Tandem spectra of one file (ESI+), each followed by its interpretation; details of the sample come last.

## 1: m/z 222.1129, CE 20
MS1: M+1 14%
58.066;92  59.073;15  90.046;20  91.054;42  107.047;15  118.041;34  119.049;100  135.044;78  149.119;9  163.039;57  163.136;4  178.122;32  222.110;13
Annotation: The ion is C12H16NO3+. Observed at 0.1 min.
Peak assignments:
m/z 222.110 precursor
m/z 178.122 C11H16NO+
m/z 163.039 C9H7O3+
m/z 135.044 C8H7O2+
m/z 119.049 C8H7O+
m/z 118.041 C8H6O+•
m/z 91.054 C7H7+
m/z 90.046 C7H6+•

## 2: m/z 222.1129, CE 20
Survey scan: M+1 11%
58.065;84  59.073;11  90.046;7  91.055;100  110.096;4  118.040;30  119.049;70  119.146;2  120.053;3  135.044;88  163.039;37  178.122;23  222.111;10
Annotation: The ion is C12H16NO3+. Observed at 0.1 min.
Peak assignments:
m/z 222.111 precursor
m/z 178.122 C11H16NO+
m/z 163.039 C9H7O3+
m/z 135.044 C8H7O2+
m/z 119.049 C8H7O+
m/z 110.096 C7H12N+
m/z 91.055 C7H7+
m/z 58.065 C3H8N+

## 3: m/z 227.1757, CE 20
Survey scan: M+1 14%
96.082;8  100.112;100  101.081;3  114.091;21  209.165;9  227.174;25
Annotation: The ion is C12H23N2O2+. Observed at 0.1 min.
Peak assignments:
m/z 227.174 precursor
m/z 209.165 C12H21N2O+
m/z 114.091 C6H12NO+
m/z 100.112 C6H14N+
m/z 96.082 C6H10N+

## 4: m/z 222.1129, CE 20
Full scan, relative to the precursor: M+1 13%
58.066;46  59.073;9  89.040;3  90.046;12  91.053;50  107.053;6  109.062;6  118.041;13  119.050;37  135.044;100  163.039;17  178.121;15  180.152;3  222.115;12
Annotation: The ion is C12H16NO3+. Observed at 0.2 min.
Peak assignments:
m/z 222.115 precursor
m/z 163.039 C9H7O3+
m/z 135.044 C8H7O2+
m/z 118.041 C8H6O+•
m/z 91.053 C7H7+
m/z 90.046 C7H6+•
m/z 58.066 C3H8N+

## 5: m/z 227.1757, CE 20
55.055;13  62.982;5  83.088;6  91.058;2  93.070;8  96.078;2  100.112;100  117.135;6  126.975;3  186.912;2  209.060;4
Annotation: The ion is C12H23N2O2+. Observed at 0.2 min.
Structure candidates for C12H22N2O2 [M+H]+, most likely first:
27% 1,8-diazacyclotetradecane-2,7-dione, O=C1CCCCC(=O)NCCCCCCN1
73% something else
Peak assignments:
m/z 100.112 C6H14N+
m/z 93.070 C7H9+
m/z 55.055 C4H7+

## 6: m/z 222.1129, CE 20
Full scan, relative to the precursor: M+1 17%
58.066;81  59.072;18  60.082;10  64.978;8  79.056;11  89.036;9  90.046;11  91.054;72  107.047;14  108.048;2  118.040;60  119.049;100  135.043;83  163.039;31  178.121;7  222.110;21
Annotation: The ion is C12H16NO3+. Observed at 0.3 min.
Peak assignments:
m/z 222.110 precursor
m/z 163.039 C9H7O3+
m/z 119.049 C8H7O+
m/z 118.040 C8H6O+•
m/z 91.054 C7H7+
m/z 90.046 C7H6+•
m/z 58.066 C3H8N+

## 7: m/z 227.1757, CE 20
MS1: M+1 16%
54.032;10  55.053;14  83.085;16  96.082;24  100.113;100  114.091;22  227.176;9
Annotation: The ion is C12H23N2O2+. Observed at 0.3 min.
Structure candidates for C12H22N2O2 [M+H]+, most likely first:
26% 1,8-diazacyclotetradecane-2,7-dione, O=C1CCCCC(=O)NCCCCCCN1
74% something else
Peak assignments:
m/z 227.176 precursor
m/z 114.091 C6H12NO+
m/z 100.113 C6H14N+
m/z 96.082 C6H10N+
m/z 83.085 C6H11+

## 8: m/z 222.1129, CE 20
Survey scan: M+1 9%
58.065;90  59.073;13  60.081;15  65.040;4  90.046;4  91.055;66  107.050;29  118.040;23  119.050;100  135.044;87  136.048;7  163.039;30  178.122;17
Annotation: The ion is C12H16NO3+. Observed at 0.4 min.
Peak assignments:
m/z 178.122 C11H16NO+
m/z 163.039 C9H7O3+
m/z 135.044 C8H7O2+
m/z 119.050 C8H7O+
m/z 118.040 C8H6O+•
m/z 107.050 C7H7O+
m/z 60.081 C3H10N+
m/z 58.065 C3H8N+

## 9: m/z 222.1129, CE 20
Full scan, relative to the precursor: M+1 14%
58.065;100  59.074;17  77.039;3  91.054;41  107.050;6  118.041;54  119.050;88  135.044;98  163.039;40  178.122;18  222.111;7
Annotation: Ion C12H16NO3+, likely [M]+ of C12H16NO3; structure open. Observed at 0.5 min.
Structure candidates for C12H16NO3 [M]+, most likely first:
10% C[N+](C)(C)CC(=O)c1ccc(C(=O)O)cc1 (in silico)
5% C[N+](C)(C)Cc1ccc(C(=O)C(=O)O)cc1 (in silico)
85% something else
Peak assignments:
m/z 222.111 precursor
m/z 178.122 C11H16NO+
m/z 163.039 C9H7O3+
m/z 135.044 C8H7O2+
m/z 119.050 C8H7O+
m/z 118.041 C8H6O+•
m/z 107.050 C7H7O+
m/z 91.054 C7H7+
m/z 58.065 C3H8N+

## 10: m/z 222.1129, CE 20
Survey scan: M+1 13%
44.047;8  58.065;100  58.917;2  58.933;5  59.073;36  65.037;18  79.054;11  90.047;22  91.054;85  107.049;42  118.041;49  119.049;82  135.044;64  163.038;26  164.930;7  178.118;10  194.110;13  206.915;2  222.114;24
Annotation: The ion is C12H16NO3+. Observed at 0.5 min.
Peak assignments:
m/z 222.114 precursor
m/z 163.038 C9H7O3+
m/z 135.044 C8H7O2+
m/z 119.049 C8H7O+
m/z 118.041 C8H6O+•
m/z 107.049 C7H7O+
m/z 91.054 C7H7+
m/z 90.047 C7H6+•
m/z 79.054 C6H7+
m/z 58.065 C3H8N+

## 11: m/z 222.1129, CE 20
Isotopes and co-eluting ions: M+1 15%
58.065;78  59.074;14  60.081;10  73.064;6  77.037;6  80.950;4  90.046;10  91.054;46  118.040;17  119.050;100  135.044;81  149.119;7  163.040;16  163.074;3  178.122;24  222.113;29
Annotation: The ion is C12H16NO3+. Observed at 0.7 min.
Peak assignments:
m/z 222.113 precursor
m/z 178.122 C11H16NO+
m/z 135.044 C8H7O2+
m/z 119.050 C8H7O+
m/z 118.040 C8H6O+•
m/z 91.054 C7H7+
m/z 90.046 C7H6+•
m/z 73.064 C4H9O+
m/z 60.081 C3H10N+
m/z 58.065 C3H8N+

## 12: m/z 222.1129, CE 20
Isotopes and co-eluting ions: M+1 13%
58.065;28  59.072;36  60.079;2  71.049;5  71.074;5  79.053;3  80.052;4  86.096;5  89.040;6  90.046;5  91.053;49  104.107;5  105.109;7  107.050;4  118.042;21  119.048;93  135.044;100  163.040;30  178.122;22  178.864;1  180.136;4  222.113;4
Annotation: The ion is C12H16NO3+. Observed at 0.9 min.
Peak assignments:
m/z 222.113 precursor
m/z 178.122 C11H16NO+
m/z 163.040 C9H7O3+
m/z 135.044 C8H7O2+
m/z 119.048 C8H7O+
m/z 107.050 C7H7O+
m/z 86.096 C5H12N+
m/z 71.049 C4H7O+
m/z 58.065 C3H8N+

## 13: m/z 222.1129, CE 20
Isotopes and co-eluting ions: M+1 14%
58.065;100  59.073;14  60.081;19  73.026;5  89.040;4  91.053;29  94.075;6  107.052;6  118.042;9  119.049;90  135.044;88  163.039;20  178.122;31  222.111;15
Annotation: The ion is C12H16NO3+. Observed at 1.0 min.
Peak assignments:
m/z 222.111 precursor
m/z 178.122 C11H16NO+
m/z 163.039 C9H7O3+
m/z 135.044 C8H7O2+
m/z 119.049 C8H7O+
m/z 60.081 C3H10N+
m/z 58.065 C3H8N+

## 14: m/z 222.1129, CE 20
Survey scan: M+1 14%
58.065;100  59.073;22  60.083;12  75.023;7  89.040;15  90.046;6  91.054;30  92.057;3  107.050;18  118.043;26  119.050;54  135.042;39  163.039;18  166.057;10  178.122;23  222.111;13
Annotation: The ion is C12H16NO3+. Observed at 1.1 min.
Peak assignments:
m/z 222.111 precursor
m/z 178.122 C11H16NO+
m/z 163.039 C9H7O3+
m/z 119.050 C8H7O+
m/z 107.050 C7H7O+
m/z 91.054 C7H7+
m/z 58.065 C3H8N+

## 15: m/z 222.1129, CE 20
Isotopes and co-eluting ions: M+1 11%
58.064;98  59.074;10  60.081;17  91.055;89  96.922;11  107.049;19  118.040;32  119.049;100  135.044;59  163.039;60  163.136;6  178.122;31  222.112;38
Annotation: The ion is C12H16NO3+. Observed at 1.1 min.
Peak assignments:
m/z 222.112 precursor
m/z 178.122 C11H16NO+
m/z 163.039 C9H7O3+
m/z 135.044 C8H7O2+
m/z 119.049 C8H7O+
m/z 118.040 C8H6O+•
m/z 107.049 C7H7O+
m/z 91.055 C7H7+
m/z 60.081 C3H10N+
m/z 58.064 C3H8N+

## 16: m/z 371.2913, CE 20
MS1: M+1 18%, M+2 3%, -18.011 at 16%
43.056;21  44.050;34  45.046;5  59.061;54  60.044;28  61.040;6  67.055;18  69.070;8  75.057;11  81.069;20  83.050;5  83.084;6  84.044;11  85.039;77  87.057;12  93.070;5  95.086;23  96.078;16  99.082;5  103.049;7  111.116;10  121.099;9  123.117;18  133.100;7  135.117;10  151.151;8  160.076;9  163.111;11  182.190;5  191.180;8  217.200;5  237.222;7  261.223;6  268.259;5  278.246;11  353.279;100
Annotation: Ion formula probably C20H39N2O4+. Observed at 1.2 min.
Peak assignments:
m/z 353.279 C20H37N2O3+
m/z 237.222 C16H29O+
m/z 191.180 C14H23+
m/z 182.190 C12H24N+
m/z 163.111 C11H15O+
m/z 160.076 C10H10NO+
m/z 135.117 C10H15+
m/z 123.117 C9H15+
m/z 111.116 C8H15+
m/z 95.086 C7H11+
m/z 93.070 C7H9+
m/z 85.039 C3H5N2O+
m/z 84.044 C4H6NO+
m/z 83.050 C5H7O+
m/z 81.069 C6H9+
m/z 69.070 C5H9+
m/z 60.044 C2H6NO+
m/z 59.061 C2H7N2+
m/z 44.050 C2H6N+

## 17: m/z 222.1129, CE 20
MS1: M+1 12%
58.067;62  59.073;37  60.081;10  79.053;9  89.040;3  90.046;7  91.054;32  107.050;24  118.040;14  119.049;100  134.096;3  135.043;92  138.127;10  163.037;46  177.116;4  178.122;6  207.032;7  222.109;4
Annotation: The ion is C12H16NO3+. Observed at 1.3 min.
Peak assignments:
m/z 178.122 C11H16NO+
m/z 138.127 C9H16N+
m/z 135.043 C8H7O2+
m/z 119.049 C8H7O+
m/z 91.054 C7H7+
m/z 79.053 C6H7+
m/z 60.081 C3H10N+

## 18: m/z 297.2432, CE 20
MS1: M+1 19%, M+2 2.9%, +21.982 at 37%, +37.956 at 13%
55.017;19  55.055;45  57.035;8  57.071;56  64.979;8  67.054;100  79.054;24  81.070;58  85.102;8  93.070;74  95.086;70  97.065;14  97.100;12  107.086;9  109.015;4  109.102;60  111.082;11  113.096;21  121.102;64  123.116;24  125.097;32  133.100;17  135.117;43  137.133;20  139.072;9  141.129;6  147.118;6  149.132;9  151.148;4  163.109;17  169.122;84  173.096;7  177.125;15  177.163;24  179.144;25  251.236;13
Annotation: The ion is C18H33O3+. Observed at 1.3 min.
Peak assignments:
m/z 251.236 C17H31O+
m/z 179.144 C12H19O+
m/z 177.163 C13H21+
m/z 169.122 C10H17O2+
m/z 151.148 C11H19+
m/z 149.132 C11H17+
m/z 137.133 C10H17+
m/z 135.117 C10H15+
m/z 133.100 C10H13+
m/z 125.097 C8H13O+
m/z 123.116 C9H15+
m/z 113.096 C7H13O+
m/z 109.102 C8H13+
m/z 107.086 C8H11+
m/z 97.065 C6H9O+
m/z 95.086 C7H11+
m/z 93.070 C7H9+
m/z 81.070 C6H9+
m/z 79.054 C6H7+
m/z 67.054 C5H7+
m/z 55.055 C4H7+

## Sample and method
Organism listed for the study: Mesocricetus auratus
MS platform: Agilent 6545 QTOF
This injection: material: Brain; chromatography: Reversed phase; Agilent InfinityLab Poroshell 120 EC-C18 (100 x 3mm,2.7um)
Project: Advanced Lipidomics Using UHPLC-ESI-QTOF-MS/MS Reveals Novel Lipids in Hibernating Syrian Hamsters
